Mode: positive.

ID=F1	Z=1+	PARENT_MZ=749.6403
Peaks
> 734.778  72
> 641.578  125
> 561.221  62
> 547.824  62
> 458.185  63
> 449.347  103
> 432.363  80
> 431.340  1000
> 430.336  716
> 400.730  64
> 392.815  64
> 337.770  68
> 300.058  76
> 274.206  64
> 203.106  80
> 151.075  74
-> Ion formula C45H85N2O6+; adduct and structure open. This ion alone may not settle the call. (p = 0.94). Observed at 1483 s.

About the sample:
Organism or sample type: Homo sapiens
Instrument: LTQ Velos ETD
Method: LC-MS/MS lipidomics, positive mode
Material: blood plasma
Project: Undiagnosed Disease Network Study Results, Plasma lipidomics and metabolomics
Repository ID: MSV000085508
